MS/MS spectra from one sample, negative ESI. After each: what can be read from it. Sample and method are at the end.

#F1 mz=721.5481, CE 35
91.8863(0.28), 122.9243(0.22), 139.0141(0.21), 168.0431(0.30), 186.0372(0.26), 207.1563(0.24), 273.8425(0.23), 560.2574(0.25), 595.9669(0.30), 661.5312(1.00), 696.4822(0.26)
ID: sphingomyelin; SM 32:0;O2; C37H77N2O6P; [M+HCOO]-. Observed at 5.8 min.
Peak formulas, by exact mass: 139.0141: C5H3N2O3- | 168.0431: C4H11NO4P-

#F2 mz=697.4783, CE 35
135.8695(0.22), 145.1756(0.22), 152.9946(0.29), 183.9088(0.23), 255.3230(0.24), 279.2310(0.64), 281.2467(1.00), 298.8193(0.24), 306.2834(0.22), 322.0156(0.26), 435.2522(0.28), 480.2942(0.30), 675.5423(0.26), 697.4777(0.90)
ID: Lipid: PA 18:1_18:2 (C39H71O8P, [M-H]-). Observed at 6.1 min.
Peak formulas, by exact mass: 152.9946: C3H6O5P- | 279.2310: C18H31O2- | 281.2467: C18H33O2- | 435.2522: C21H40O7P- | 697.4777: precursor

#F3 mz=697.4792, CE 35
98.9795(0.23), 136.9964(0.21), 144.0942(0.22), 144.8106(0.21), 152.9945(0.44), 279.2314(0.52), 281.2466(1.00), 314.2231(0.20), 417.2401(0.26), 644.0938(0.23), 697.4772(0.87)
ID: [M-H]- of PA 18:1_18:2, C39H71O8P (rule-based lipid annotation). Observed at 6.1 min.
Peak formulas, by exact mass: 152.9945: C3H6O5P- | 279.2314: C18H31O2- | 281.2466: C18H33O2- | 417.2401: C21H38O6P- | 697.4772: precursor

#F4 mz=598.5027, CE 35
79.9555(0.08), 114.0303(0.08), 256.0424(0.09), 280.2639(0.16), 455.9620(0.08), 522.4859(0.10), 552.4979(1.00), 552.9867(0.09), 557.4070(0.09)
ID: Ion formula C35H68NO6-; adduct and structure open. Observed at 6.2 min.
Peak formulas, by exact mass: 280.2639: C18H34NO- | 522.4859: C33H64NO3- (C2H4O3 lost) | 552.4979: C34H66NO4- (CH2O2 lost)

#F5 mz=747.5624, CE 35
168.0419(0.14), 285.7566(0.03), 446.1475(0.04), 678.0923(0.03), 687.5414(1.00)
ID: sphingomyelin; SM 34:1;O2; C39H79N2O6P; [M+HCOO]-. Observed at 6.2 min.
Peak formulas, by exact mass: 168.0419: C4H11NO4P- | 687.5414: C38H76N2O6P- (C2H4O2 lost)

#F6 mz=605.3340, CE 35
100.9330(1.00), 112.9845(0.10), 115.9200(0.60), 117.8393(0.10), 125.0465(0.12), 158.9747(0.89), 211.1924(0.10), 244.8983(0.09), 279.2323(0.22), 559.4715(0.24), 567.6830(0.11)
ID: Unassigned. Observed at 6.3 min.

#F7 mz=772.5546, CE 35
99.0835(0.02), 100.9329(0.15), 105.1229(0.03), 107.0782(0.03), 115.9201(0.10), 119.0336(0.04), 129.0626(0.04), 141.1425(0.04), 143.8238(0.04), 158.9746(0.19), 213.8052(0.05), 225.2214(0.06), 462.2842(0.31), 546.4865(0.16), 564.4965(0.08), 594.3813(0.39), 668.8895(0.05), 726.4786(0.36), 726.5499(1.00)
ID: Ion formula C42H78NO11-; adduct and structure open. Class: Sphingolipids. Observed at 6.3 min.
Peak formulas, by exact mass: 225.2214: C15H29O- | 546.4865: C35H64NO3- | 564.4965: C35H66NO4- | 594.3813: C29H56NO11- | 726.5499: C41H76NO9- (CH2O2 lost)

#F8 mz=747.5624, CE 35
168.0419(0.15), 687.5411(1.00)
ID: sphingomyelin; SM 34:1;O2; C39H79N2O6P; [M+HCOO]-. Observed at 6.3 min.
Peak formulas, by exact mass: 168.0419: C4H11NO4P- | 687.5411: C38H76N2O6P- (C2H4O2 lost)

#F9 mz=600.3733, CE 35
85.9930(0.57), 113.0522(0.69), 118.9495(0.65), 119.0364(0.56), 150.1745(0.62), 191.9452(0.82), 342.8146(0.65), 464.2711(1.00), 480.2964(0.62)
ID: No confident match or formula. Observed at 6.3 min.

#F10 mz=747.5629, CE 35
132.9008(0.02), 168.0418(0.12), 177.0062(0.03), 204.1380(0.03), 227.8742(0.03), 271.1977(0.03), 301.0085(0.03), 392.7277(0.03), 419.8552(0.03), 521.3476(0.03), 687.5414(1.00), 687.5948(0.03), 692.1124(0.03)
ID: Lipid: SM 34:1;O2 (C39H79N2O6P, [M+HCOO]-). Observed at 6.3 min.
Peak formulas, by exact mass: 168.0418: C4H11NO4P- | 687.5414: C38H76N2O6P- (C2H4O2 lost)

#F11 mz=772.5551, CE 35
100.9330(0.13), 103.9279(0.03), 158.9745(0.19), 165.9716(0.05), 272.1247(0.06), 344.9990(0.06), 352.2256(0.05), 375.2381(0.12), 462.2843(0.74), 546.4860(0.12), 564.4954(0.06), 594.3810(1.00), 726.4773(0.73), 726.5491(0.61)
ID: Ion formula C42H78NO11-; adduct and structure open. Class: Sphingolipids. Observed at 6.4 min.
Peak formulas, by exact mass: 352.2256: C23H30NO2- | 375.2381: C19H35O7- | 546.4860: C35H64NO3- | 564.4954: C35H66NO4- | 594.3810: C29H56NO11- | 726.5491: C41H76NO9- (CH2O2 lost)

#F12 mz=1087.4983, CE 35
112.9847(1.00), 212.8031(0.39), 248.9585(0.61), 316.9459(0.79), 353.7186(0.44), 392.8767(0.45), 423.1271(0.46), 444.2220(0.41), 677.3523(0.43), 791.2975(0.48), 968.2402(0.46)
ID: Unknown. Observed at 6.5 min.

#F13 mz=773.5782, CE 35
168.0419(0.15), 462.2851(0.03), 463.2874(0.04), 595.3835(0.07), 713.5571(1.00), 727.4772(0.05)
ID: Level 3: SM 36:2;O2 | C41H81N2O6P | [M+HCOO]-. Observed at 6.5 min.
Peak formulas, by exact mass: 168.0419: C4H11NO4P- | 713.5571: C40H78N2O6P- (C2H4O2 lost)

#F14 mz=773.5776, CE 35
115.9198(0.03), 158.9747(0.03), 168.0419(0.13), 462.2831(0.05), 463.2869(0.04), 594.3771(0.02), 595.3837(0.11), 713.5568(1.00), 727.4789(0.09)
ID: SM 36:2;O2, C41H81N2O6P, [M+HCOO]-; sphingomyelin by its class-specific fragments. Observed at 6.6 min.
Peak formulas, by exact mass: 168.0419: C4H11NO4P- | 713.5568: C40H78N2O6P- (C2H4O2 lost)

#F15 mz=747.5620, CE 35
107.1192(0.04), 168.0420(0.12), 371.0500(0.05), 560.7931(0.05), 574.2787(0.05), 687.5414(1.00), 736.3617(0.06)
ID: sphingomyelin; SM 34:1;O2; C39H79N2O6P; [M+HCOO]-. Only the total of carbons and double bonds is known. Observed at 6.7 min.
Peak formulas, by exact mass: 168.0420: C4H11NO4P- | 687.5414: C38H76N2O6P- (C2H4O2 lost)

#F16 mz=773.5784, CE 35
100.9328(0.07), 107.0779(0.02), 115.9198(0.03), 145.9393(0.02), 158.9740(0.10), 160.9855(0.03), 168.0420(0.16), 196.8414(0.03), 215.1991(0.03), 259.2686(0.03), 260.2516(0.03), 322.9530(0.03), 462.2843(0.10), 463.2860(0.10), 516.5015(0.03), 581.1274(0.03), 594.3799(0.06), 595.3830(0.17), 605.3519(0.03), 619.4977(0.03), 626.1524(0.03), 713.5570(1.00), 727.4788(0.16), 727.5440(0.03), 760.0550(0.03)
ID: sphingomyelin; SM 36:2;O2; C41H81N2O6P; [M+HCOO]-. Observed at 6.7 min.
Peak formulas, by exact mass: 168.0420: C4H11NO4P- | 713.5570: C40H78N2O6P- (C2H4O2 lost)

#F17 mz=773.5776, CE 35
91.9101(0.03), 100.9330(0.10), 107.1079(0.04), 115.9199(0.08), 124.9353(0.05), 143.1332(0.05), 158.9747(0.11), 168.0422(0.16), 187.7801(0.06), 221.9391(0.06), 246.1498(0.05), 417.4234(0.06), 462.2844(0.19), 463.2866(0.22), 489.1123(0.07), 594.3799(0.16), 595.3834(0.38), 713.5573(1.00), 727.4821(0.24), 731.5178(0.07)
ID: Lipid SM 36:2;O2 (C41H81N2O6P, [M+HCOO]-); chains and positions are not fixed. Observed at 6.7 min.
Peak formulas, by exact mass: 168.0422: C4H11NO4P- | 246.1498: C15H20NO2- | 713.5573: C40H78N2O6P- (C2H4O2 lost)

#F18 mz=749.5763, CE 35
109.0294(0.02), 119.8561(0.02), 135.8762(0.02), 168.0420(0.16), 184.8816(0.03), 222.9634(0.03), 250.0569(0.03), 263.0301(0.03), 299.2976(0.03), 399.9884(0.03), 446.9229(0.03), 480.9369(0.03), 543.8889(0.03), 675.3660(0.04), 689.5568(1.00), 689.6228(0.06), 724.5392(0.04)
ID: sphingomyelin; SM 34:0;O2; C39H81N2O6P; [M+HCOO]-. Observed at 6.8 min.
Peak formulas, by exact mass: 168.0420: C4H11NO4P- | 689.5568: C38H78N2O6P- (C2H4O2 lost)

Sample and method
Organism: Homo sapiens
Instrument: Obitrap ID-X Tribrid
Method: HILIC, negative ESI, metabolomics
Time: 790 days post-mortem
Material: tibial bone
Decomposition stage: Skeletonised
Clinical group: deceased body donor
Title: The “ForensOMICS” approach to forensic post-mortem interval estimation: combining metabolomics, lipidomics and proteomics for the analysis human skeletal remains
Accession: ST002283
